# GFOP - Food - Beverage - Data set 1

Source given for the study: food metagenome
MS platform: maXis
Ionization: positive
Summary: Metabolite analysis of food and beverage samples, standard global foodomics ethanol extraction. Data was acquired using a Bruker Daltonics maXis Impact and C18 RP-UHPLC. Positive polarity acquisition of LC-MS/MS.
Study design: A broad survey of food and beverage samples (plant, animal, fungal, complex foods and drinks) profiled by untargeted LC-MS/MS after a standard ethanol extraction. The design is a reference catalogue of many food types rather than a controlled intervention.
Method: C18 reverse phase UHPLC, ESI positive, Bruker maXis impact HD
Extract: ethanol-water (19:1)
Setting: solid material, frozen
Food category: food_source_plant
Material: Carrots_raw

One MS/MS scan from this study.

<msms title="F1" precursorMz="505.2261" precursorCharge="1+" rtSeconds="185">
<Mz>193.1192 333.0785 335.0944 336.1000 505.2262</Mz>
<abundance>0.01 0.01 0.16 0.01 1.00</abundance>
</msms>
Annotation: Ion formula C21H38NaO12+; adduct and structure open.
Peaks:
335.0944: C11H20NaO10+
505.2262: C21H38NaO12+ (precursor)
